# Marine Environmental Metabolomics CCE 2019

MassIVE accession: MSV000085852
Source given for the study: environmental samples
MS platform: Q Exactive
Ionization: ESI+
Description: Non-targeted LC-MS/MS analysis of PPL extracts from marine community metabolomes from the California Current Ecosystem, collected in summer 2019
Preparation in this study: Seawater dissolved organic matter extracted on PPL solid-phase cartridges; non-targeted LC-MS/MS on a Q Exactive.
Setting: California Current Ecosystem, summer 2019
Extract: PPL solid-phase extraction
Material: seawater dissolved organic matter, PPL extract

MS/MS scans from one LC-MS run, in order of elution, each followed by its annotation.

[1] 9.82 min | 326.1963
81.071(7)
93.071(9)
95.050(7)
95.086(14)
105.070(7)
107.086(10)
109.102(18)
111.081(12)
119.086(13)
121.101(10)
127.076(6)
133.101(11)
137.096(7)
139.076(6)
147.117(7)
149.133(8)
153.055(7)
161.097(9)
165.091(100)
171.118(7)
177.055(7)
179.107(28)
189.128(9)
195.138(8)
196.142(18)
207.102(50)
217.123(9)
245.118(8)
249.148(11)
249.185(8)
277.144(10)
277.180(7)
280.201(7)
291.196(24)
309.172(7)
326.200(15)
Composition C17H28NO5+; not identified further.
Peak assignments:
- 81.071 = C6H9+
- 93.071 = C7H9+
- 95.050 = C6H7O+
- 95.086 = C7H11+
- 105.070 = C8H9+
- 107.086 = C8H11+
- 109.102 = C8H13+
- 111.081 = C7H11O+
- 119.086 = C9H11+
- 121.101 = C9H13+
- 127.076 = C7H11O2+
- 133.101 = C10H13+
- 137.096 = C9H13O+
- 139.076 = C8H11O2+
- 147.117 = C11H15+
- 149.133 = C11H17+
- 153.055 = C8H9O3+
- 161.097 = C11H13O+
- 165.091 = C10H13O2+
- 171.118 = C13H15+
- 177.055 = C10H9O3+
- 179.107 = C11H15O2+
- 189.128 = C13H17O+
- 195.138 = C12H19O2+
- 207.102 = C12H15O3+
- 217.123 = C14H17O2+
- 245.118 = C15H17O3+ loss of C2H11NO2
- 249.185 = C16H25O2+ loss of CH3NO3
- 277.144 = C16H21O4+ loss of CH7NO
- 326.200 = C17H28NO5+ precursor

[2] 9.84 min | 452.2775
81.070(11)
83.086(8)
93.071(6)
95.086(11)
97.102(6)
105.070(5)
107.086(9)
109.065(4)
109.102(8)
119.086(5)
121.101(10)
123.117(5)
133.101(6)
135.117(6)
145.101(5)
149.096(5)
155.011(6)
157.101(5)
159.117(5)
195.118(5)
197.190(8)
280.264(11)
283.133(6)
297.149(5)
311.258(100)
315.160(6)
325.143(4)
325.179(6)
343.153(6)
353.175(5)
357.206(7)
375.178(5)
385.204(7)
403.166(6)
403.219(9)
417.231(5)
lysophosphatidylethanolamine; LPE 16:1; C21H42NO7P; [M+H]+.
Peak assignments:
- 81.070 = C6H9+
- 83.086 = C6H11+
- 93.071 = C7H9+
- 95.086 = C7H11+
- 97.102 = C7H13+
- 105.070 = C8H9+
- 107.086 = C8H11+
- 109.065 = C7H9O+
- 109.102 = C8H13+
- 119.086 = C9H11+
- 121.101 = C9H13+
- 123.117 = C9H15+
- 133.101 = C10H13+
- 135.117 = C10H15+
- 145.101 = C11H13+
- 149.096 = C10H13O+
- 155.011 = C3H8O5P+
- 157.101 = C12H13+
- 159.117 = C12H15+
- 195.118 = C15H15+
- 197.190 = C13H25O+
- 280.264 = C18H34NO+
- 311.258 = C19H35O3+
- 325.143 = C13H26O7P+
- 325.179 = C14H30O6P+

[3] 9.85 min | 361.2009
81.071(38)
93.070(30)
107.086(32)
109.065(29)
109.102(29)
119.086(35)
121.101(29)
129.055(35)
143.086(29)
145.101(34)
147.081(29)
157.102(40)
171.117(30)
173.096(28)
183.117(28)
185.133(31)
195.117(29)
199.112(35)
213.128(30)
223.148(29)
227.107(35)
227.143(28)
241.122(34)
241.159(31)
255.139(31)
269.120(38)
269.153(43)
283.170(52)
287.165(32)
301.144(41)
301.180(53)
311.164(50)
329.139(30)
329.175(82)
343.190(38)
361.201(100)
Composition C21H29O5+; not identified further.
Peak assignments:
- 81.071 = C6H9+
- 93.070 = C7H9+
- 107.086 = C8H11+
- 109.065 = C7H9O+
- 109.102 = C8H13+
- 119.086 = C9H11+
- 121.101 = C9H13+
- 129.055 = C6H9O3+
- 143.086 = C11H11+
- 145.101 = C11H13+
- 147.081 = C10H11O+
- 157.102 = C12H13+
- 171.117 = C13H15+
- 173.096 = C12H13O+
- 183.117 = C14H15+
- 185.133 = C14H17+
- 195.117 = C15H15+
- 199.112 = C14H15O+
- 213.128 = C15H17O+
- 227.107 = C15H15O2+
- 241.122 = C16H17O2+
- 241.159 = C17H21O+
- 255.139 = C17H19O2+
- 283.170 = C19H23O2+ loss of C2H6O3
- 287.165 = C18H23O3+ loss of C3H6O2
- 301.144 = C18H21O4+ loss of C3H8O
- 301.180 = C19H25O3+ loss of C2H4O2
- 311.164 = C20H23O3+ loss of CH6O2
- 329.175 = C20H25O4+ loss of CH4O
- 343.190 = C21H27O4+ loss of H2O
- 361.201 = C21H29O5+ precursor

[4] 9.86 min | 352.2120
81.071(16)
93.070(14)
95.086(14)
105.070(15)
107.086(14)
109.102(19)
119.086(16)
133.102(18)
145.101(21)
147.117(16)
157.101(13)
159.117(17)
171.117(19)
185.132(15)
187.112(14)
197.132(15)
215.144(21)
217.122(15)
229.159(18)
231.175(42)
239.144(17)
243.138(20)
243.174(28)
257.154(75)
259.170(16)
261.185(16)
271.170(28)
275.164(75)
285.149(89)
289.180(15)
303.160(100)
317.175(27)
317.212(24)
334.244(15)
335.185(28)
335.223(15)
Composition C19H30NO5+; not identified further.
Peak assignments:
- 81.071 = C6H9+
- 93.070 = C7H9+
- 95.086 = C7H11+
- 105.070 = C8H9+
- 107.086 = C8H11+
- 109.102 = C8H13+
- 119.086 = C9H11+
- 133.102 = C10H13+
- 145.101 = C11H13+
- 147.117 = C11H15+
- 157.101 = C12H13+
- 159.117 = C12H15+
- 171.117 = C13H15+
- 187.112 = C13H15O+
- 215.144 = C15H19O+
- 217.122 = C14H17O2+
- 229.159 = C16H21O+
- 231.175 = C16H23O+
- 239.144 = C17H19O+
- 243.138 = C16H19O2+
- 243.174 = C17H23O+
- 257.154 = C17H21O2+ loss of C2H9NO3
- 259.170 = C17H23O2+ loss of C2H7NO3
- 261.185 = C17H25O2+ loss of C2H5NO3
- 271.170 = C18H23O2+ loss of CH7NO3
- 275.164 = C17H23O3+ loss of C2H7NO2
- 285.149 = C18H21O3+ loss of CH9NO2
- 289.180 = C18H25O3+ loss of CH5NO2
- 303.160 = C18H23O4+ loss of CH7NO
- 317.175 = C19H25O4+ loss of H2O + NH3
- 335.185 = C19H27O5+ loss of NH3

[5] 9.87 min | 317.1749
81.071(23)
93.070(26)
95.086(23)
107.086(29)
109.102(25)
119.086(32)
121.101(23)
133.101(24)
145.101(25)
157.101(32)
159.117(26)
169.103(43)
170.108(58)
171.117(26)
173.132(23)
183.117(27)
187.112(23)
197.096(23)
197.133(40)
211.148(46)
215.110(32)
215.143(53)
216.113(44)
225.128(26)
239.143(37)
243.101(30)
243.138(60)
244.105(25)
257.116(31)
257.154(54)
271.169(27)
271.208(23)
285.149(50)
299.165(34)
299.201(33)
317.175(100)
Composition C19H25O4+; not identified further. Possibly an in-source product of 4.
Peak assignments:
- 81.071 = C6H9+
- 93.070 = C7H9+
- 95.086 = C7H11+
- 107.086 = C8H11+
- 109.102 = C8H13+
- 119.086 = C9H11+
- 121.101 = C9H13+
- 133.101 = C10H13+
- 145.101 = C11H13+
- 157.101 = C12H13+
- 159.117 = C12H15+
- 171.117 = C13H15+
- 173.132 = C13H17+
- 183.117 = C14H15+
- 187.112 = C13H15O+
- 197.096 = C14H13O+
- 197.133 = C15H17+
- 211.148 = C16H19+
- 215.143 = C15H19O+
- 225.128 = C16H17O+ loss of C3H8O3
- 239.143 = C17H19O+ loss of C2H6O3
- 243.138 = C16H19O2+ loss of C3H6O2
- 257.154 = C17H21O2+ loss of C2H4O2
- 271.169 = C18H23O2+ loss of CH2O2
- 285.149 = C18H21O3+ loss of CH4O
- 299.165 = C19H23O3+ loss of H2O
- 317.175 = C19H25O4+ precursor

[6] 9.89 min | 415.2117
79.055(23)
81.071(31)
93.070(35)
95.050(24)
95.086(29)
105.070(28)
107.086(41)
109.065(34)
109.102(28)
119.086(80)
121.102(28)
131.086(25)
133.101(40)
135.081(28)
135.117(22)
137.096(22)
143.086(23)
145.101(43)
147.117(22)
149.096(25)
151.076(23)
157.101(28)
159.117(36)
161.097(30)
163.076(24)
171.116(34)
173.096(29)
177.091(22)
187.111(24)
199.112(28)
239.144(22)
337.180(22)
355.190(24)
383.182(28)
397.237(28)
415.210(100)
Composition C24H31O6+; not identified further.
Peak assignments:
- 79.055 = C6H7+
- 81.071 = C6H9+
- 93.070 = C7H9+
- 95.050 = C6H7O+
- 95.086 = C7H11+
- 105.070 = C8H9+
- 107.086 = C8H11+
- 109.065 = C7H9O+
- 109.102 = C8H13+
- 119.086 = C9H11+
- 121.102 = C9H13+
- 131.086 = C10H11+
- 133.101 = C10H13+
- 135.081 = C9H11O+
- 135.117 = C10H15+
- 137.096 = C9H13O+
- 143.086 = C11H11+
- 145.101 = C11H13+
- 147.117 = C11H15+
- 149.096 = C10H13O+
- 151.076 = C9H11O2+
- 157.101 = C12H13+
- 159.117 = C12H15+
- 161.097 = C11H13O+
- 163.076 = C10H11O2+
- 177.091 = C11H13O2+
- 199.112 = C14H15O+
- 239.144 = C17H19O+
- 337.180 = C22H25O3+ loss of C2H6O3
- 415.210 = C24H31O6+ precursor

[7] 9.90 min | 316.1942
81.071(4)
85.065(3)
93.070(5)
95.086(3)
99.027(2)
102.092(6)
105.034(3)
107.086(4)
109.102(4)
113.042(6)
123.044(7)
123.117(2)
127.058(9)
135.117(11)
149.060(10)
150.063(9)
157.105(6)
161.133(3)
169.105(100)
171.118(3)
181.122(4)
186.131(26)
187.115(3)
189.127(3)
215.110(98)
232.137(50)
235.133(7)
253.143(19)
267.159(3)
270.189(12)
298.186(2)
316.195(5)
Likely formula C16H29NO3S ([M+H]+, ion C16H30NO3S+).
Peak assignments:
- 93.070 = C7H9+
- 102.092 = C5H12NO+
- 107.086 = C8H11+
- 113.042 = C6H9S+
- 123.044 = C7H7O2+
- 127.058 = C7H11S+
- 135.117 = C10H15+
- 149.060 = C9H9O2+
- 157.105 = C9H17S+
- 169.105 = C10H17S+
- 186.131 = C10H20NS+
- 215.110 = C11H19O2S+
- 232.137 = C11H22NO2S+ loss of C5H8O
- 270.189 = C15H28NOS+ loss of CH2O2
- 316.195 = C16H30NO3S+ precursor

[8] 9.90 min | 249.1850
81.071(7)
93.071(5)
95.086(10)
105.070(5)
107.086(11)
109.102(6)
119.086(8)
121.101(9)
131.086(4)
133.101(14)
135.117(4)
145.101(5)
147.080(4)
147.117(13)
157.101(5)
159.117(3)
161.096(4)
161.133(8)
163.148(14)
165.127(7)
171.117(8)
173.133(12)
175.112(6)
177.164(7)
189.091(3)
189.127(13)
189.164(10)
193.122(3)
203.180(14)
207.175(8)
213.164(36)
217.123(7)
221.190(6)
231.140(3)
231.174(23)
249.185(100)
Composition C16H25O2+; not identified further.
Peak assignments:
- 81.071 = C6H9+
- 93.071 = C7H9+
- 95.086 = C7H11+
- 105.070 = C8H9+
- 107.086 = C8H11+
- 109.102 = C8H13+
- 119.086 = C9H11+
- 121.101 = C9H13+
- 131.086 = C10H11+
- 133.101 = C10H13+
- 135.117 = C10H15+
- 145.101 = C11H13+
- 147.080 = C10H11O+
- 147.117 = C11H15+
- 159.117 = C12H15+ loss of C4H10O2
- 161.096 = C11H13O+ loss of C5H12O
- 161.133 = C12H17+ loss of C4H8O2
- 163.148 = C12H19+ loss of C4H6O2
- 165.127 = C11H17O+ loss of C5H8O
- 171.117 = C13H15+ loss of C3H10O2
- 173.133 = C13H17+ loss of C3H8O2
- 175.112 = C12H15O+ loss of C4H10O
- 177.164 = C13H21+ loss of C3H4O2
- 189.127 = C13H17O+ loss of C3H8O
- 189.164 = C14H21+ loss of C2H4O2
- 193.122 = C12H17O2+ loss of C4H8
- 203.180 = C15H23+ loss of CH2O2
- 207.175 = C14H23O+ loss of C2H2O
- 213.164 = C16H21+ loss of 2 H2O
- 221.190 = C15H25O+ loss of CO
- 231.174 = C16H23O+ loss of H2O
- 249.185 = C16H25O2+ precursor

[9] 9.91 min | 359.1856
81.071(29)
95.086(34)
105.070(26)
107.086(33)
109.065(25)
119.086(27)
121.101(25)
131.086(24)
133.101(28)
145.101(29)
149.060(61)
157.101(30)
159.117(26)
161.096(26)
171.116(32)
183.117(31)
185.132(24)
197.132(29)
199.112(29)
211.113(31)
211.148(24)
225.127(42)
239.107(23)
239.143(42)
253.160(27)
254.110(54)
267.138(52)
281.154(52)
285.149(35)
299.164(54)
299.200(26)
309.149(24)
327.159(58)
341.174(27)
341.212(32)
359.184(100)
Composition C21H27O5+; not identified further.
Peak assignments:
- 81.071 = C6H9+
- 95.086 = C7H11+
- 105.070 = C8H9+
- 107.086 = C8H11+
- 109.065 = C7H9O+
- 119.086 = C9H11+
- 121.101 = C9H13+
- 131.086 = C10H11+
- 133.101 = C10H13+
- 145.101 = C11H13+
- 149.060 = C9H9O2+
- 157.101 = C12H13+
- 159.117 = C12H15+
- 161.096 = C11H13O+
- 171.116 = C13H15+
- 183.117 = C14H15+
- 185.132 = C14H17+
- 197.132 = C15H17+
- 199.112 = C14H15O+
- 211.113 = C15H15O+
- 211.148 = C16H19+
- 225.127 = C16H17O+
- 239.107 = C16H15O2+
- 239.143 = C17H19O+
- 253.160 = C18H21O+
- 254.110 = C20H14+•
- 267.138 = C18H19O2+ loss of C3H8O3
- 281.154 = C19H21O2+ loss of C2H6O3
- 285.149 = C18H21O3+ loss of C3H6O2
- 299.164 = C19H23O3+ loss of C2H4O2
- 309.149 = C20H21O3+ loss of CH6O2
- 327.159 = C20H23O4+ loss of CH4O
- 359.184 = C21H27O5+ precursor

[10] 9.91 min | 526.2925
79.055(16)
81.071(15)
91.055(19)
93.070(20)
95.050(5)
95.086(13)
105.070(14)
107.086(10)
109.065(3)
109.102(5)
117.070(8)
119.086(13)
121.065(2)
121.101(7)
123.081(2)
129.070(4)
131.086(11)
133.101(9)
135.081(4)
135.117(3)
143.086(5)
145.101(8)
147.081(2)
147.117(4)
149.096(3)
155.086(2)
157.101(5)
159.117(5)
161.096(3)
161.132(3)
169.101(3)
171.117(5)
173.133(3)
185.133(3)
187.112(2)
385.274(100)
Lipid: LPE 22:6 (C27H44NO7P, [M+H]+).
Peak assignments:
- 79.055 = C6H7+
- 81.071 = C6H9+
- 91.055 = C7H7+
- 93.070 = C7H9+
- 95.050 = C6H7O+
- 95.086 = C7H11+
- 105.070 = C8H9+
- 107.086 = C8H11+
- 109.102 = C8H13+
- 117.070 = C9H9+
- 119.086 = C9H11+
- 121.101 = C9H13+
- 129.070 = C10H9+
- 131.086 = C10H11+
- 133.101 = C10H13+
- 143.086 = C11H11+
- 145.101 = C11H13+
- 147.117 = C11H15+
- 157.101 = C12H13+
- 159.117 = C12H15+
- 171.117 = C13H15+
- 385.274 = C25H37O3+

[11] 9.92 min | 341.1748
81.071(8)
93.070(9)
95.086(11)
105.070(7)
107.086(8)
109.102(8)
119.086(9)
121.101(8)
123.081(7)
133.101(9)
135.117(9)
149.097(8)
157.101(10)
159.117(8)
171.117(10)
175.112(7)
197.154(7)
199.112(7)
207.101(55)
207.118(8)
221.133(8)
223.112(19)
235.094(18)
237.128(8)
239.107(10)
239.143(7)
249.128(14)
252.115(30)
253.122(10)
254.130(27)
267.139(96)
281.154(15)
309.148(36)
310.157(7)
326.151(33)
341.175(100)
Composition C21H25O4+; not identified further.
Peak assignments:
- 81.071 = C6H9+
- 93.070 = C7H9+
- 95.086 = C7H11+
- 105.070 = C8H9+
- 107.086 = C8H11+
- 109.102 = C8H13+
- 119.086 = C9H11+
- 121.101 = C9H13+
- 123.081 = C8H11O+
- 133.101 = C10H13+
- 135.117 = C10H15+
- 149.097 = C10H13O+
- 157.101 = C12H13+
- 159.117 = C12H15+
- 171.117 = C13H15+
- 175.112 = C12H15O+
- 199.112 = C14H15O+
- 207.118 = C16H15+
- 221.133 = C17H17+
- 223.112 = C16H15O+
- 237.128 = C17H17O+
- 239.107 = C16H15O2+
- 239.143 = C17H19O+
- 249.128 = C18H17O+ loss of C3H8O3
- 252.115 = C17H16O2+•
- 253.122 = C17H17O2+ loss of C4H8O2
- 254.130 = C17H18O2+•
- 267.139 = C18H19O2+ loss of C3H6O2
- 281.154 = C19H21O2+ loss of C2H4O2
- 326.151 = C20H22O4+•
- 341.175 = C21H25O4+ precursor

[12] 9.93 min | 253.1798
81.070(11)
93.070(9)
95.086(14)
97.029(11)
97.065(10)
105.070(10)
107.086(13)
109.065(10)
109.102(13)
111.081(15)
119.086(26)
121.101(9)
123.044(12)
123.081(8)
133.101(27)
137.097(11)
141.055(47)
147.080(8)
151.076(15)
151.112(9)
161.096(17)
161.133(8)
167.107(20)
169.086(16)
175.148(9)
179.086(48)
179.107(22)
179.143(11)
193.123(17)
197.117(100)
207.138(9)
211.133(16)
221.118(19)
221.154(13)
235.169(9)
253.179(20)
Likely formula C15H24O3 ([M+H]+, ion C15H25O3+).
Peak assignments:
- 81.070 = C6H9+
- 93.070 = C7H9+
- 95.086 = C7H11+
- 97.029 = C5H5O2+
- 97.065 = C6H9O+
- 105.070 = C8H9+
- 107.086 = C8H11+
- 109.065 = C7H9O+
- 109.102 = C8H13+
- 111.081 = C7H11O+
- 119.086 = C9H11+
- 121.101 = C9H13+
- 123.044 = C7H7O2+
- 123.081 = C8H11O+
- 133.101 = C10H13+
- 137.097 = C9H13O+
- 141.055 = C7H9O3+
- 151.076 = C9H11O2+
- 151.112 = C10H15O+
- 161.133 = C12H17+ loss of C3H8O3
- 167.107 = C10H15O2+ loss of C5H10O
- 169.086 = C9H13O3+ loss of C6H12
- 175.148 = C13H19+ loss of C2H6O3
- 179.107 = C11H15O2+ loss of C4H10O
- 179.143 = C12H19O+ loss of C3H6O2
- 193.123 = C12H17O2+ loss of C3H8O
- 197.117 = C11H17O3+ loss of C4H8
- 207.138 = C13H19O2+ loss of C2H6O
- 211.133 = C12H19O3+ loss of C3H6
- 221.154 = C14H21O2+ loss of CH4O
- 235.169 = C15H23O2+ loss of H2O
- 253.179 = C15H25O3+ precursor

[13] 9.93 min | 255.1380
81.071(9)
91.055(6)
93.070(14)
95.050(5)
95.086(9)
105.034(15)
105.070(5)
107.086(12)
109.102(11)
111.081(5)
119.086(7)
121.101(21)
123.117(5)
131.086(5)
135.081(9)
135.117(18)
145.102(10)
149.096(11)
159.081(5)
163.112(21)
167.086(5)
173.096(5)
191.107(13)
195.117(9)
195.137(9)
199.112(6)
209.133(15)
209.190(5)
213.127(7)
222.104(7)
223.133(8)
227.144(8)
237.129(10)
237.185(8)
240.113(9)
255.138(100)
Composition C17H19O2+; not identified further.
Peak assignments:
- 81.071 = C6H9+
- 91.055 = C7H7+
- 93.070 = C7H9+
- 95.050 = C6H7O+
- 95.086 = C7H11+
- 105.034 = C7H5O+
- 105.070 = C8H9+
- 107.086 = C8H11+
- 109.102 = C8H13+
- 111.081 = C7H11O+
- 119.086 = C9H11+
- 121.101 = C9H13+
- 123.117 = C9H15+
- 131.086 = C10H11+
- 135.081 = C9H11O+
- 135.117 = C10H15+
- 145.102 = C11H13+
- 149.096 = C10H13O+
- 159.081 = C11H11O+ loss of C6H8O
- 163.112 = C11H15O+ loss of C6H4O
- 167.086 = C13H11+ loss of C4H8O2
- 173.096 = C12H13O+ loss of C5H6O
- 191.107 = C12H15O2+ loss of C5H4
- 195.117 = C15H15+ loss of C2H4O2
- 199.112 = C14H15O+ loss of C3H4O
- 209.133 = C16H17+ loss of CH2O2
- 222.104 = C16H14O+•
- 227.144 = C16H19O+ loss of CO
- 237.129 = C17H17O+ loss of H2O
- 255.138 = C17H19O2+ precursor

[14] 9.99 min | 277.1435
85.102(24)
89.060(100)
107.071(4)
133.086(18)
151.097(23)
Best ion formula, uncertain: C16H21O4+.
Peak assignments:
- 85.102 = C6H13+
- 107.071 = C4H11O3+
- 151.097 = C6H15O4+

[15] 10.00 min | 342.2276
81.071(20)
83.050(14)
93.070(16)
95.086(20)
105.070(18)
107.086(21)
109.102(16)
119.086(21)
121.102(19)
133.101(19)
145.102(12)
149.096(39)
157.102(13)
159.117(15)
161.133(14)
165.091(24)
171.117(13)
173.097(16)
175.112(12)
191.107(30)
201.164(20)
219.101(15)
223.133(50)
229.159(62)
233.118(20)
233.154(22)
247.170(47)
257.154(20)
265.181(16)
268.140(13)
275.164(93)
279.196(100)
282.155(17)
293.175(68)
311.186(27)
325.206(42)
Likely formula C18H28O5 ([M+NH4]+, ion C18H32NO5+).
Peak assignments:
- 81.071 = C6H9+
- 83.050 = C5H7O+
- 93.070 = C7H9+
- 95.086 = C7H11+
- 105.070 = C8H9+
- 107.086 = C8H11+
- 109.102 = C8H13+
- 119.086 = C9H11+
- 121.102 = C9H13+
- 133.101 = C10H13+
- 145.102 = C11H13+
- 149.096 = C10H13O+
- 157.102 = C12H13+
- 159.117 = C12H15+
- 161.133 = C12H17+
- 165.091 = C10H13O2+
- 171.117 = C13H15+
- 173.097 = C12H13O+
- 175.112 = C12H15O+
- 201.164 = C15H21+
- 223.133 = C13H19O3+
- 229.159 = C16H21O+
- 233.154 = C15H21O2+
- 247.170 = C16H23O2+ loss of C2H9NO3
- 257.154 = C17H21O2+ loss of CH11NO3
- 265.181 = C16H25O3+ loss of C2H7NO2
- 275.164 = C17H23O3+ loss of CH9NO2
- 279.196 = C17H27O3+ loss of CH5NO2
- 293.175 = C17H25O4+ loss of CH7NO
- 311.186 = C17H27O5+ loss of CH5N

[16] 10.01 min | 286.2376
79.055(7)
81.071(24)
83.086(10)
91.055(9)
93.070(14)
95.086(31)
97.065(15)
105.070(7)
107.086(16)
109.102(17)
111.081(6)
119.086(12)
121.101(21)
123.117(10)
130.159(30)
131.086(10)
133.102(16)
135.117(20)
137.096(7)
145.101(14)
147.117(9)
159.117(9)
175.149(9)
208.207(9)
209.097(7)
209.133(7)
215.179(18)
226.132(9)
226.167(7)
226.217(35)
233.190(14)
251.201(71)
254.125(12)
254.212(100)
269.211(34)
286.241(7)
Composition C16H32NO3+; not identified further.
Peak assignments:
- 79.055 = C6H7+
- 81.071 = C6H9+
- 83.086 = C6H11+
- 91.055 = C7H7+
- 93.070 = C7H9+
- 95.086 = C7H11+
- 97.065 = C6H9O+
- 105.070 = C8H9+
- 107.086 = C8H11+
- 109.102 = C8H13+
- 111.081 = C7H11O+
- 119.086 = C9H11+
- 121.101 = C9H13+
- 123.117 = C9H15+
- 130.159 = C8H20N+
- 131.086 = C10H11+
- 133.102 = C10H13+
- 135.117 = C10H15+
- 137.096 = C9H13O+
- 145.101 = C11H13+
- 147.117 = C11H15+
- 175.149 = C13H19+
- 208.207 = C14H26N+ loss of C2H6O3
- 215.179 = C16H23+ loss of H9NO3
- 226.217 = C14H28NO+ loss of C2H4O2
- 233.190 = C16H25O+ loss of 2 H2O + NH3
- 251.201 = C16H27O2+ loss of H2O + NH3
- 254.212 = C15H28NO2+ loss of CH4O
- 269.211 = C16H29O3+ loss of NH3
- 286.241 = C16H32NO3+ precursor

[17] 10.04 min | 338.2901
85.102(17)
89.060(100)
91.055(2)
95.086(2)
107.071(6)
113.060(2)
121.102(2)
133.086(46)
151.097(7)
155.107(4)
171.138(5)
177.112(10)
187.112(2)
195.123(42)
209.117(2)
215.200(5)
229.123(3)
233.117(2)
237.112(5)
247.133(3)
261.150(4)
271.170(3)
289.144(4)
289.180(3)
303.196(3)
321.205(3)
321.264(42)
Likely formula C17H36O5 ([M+NH4]+, ion C17H40NO5+). Class: Organooxygen compounds.
Ranked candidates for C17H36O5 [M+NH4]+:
- 2-[2-[2-(2-nonoxyethoxy)ethoxy]ethoxy]ethanol, CCCCCCCCCOCCOCCOCCOCCO: 34%
- 2-[2-[2-[2-(7-methyloctoxy)ethoxy]ethoxy]ethoxy]ethanol, CC(C)CCCCCCOCCOCCOCCOCCO: 6%
- something else: 60%
Peak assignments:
- 85.102 = C6H13+
- 107.071 = C4H11O3+
- 151.097 = C6H15O4+
- 171.138 = C10H19O2+
- 195.123 = C8H19O5+
- 321.264 = C17H37O5+ loss of NH3

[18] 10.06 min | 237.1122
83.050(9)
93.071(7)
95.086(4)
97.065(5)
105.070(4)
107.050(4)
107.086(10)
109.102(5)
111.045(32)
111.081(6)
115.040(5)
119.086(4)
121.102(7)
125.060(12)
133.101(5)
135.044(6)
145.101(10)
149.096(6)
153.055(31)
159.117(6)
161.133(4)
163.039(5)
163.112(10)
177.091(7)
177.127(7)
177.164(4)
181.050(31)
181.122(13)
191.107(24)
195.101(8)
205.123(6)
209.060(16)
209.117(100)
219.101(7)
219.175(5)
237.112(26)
Composition C13H17O4+; not identified further.
Peak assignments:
- 83.050 = C5H7O+
- 93.071 = C7H9+
- 95.086 = C7H11+
- 97.065 = C6H9O+
- 105.070 = C8H9+
- 107.050 = C7H7O+
- 107.086 = C8H11+
- 109.102 = C8H13+
- 111.045 = C6H7O2+
- 111.081 = C7H11O+
- 115.040 = C5H7O3+
- 119.086 = C9H11+
- 121.102 = C9H13+
- 125.060 = C7H9O2+
- 133.101 = C10H13+
- 135.044 = C8H7O2+
- 145.101 = C11H13+ loss of C2H4O4
- 149.096 = C10H13O+ loss of C3H4O3
- 153.055 = C8H9O3+ loss of C5H8O
- 159.117 = C12H15+ loss of CH2O4
- 163.039 = C9H7O3+ loss of C4H10O
- 163.112 = C11H15O+ loss of C2H2O3
- 177.091 = C11H13O2+ loss of C2H4O2
- 181.050 = C9H9O4+ loss of C4H8
- 181.122 = C11H17O2+ loss of C2O2
- 191.107 = C12H15O2+ loss of CH2O2
- 209.117 = C12H17O3+ loss of CO
- 237.112 = C13H17O4+ precursor
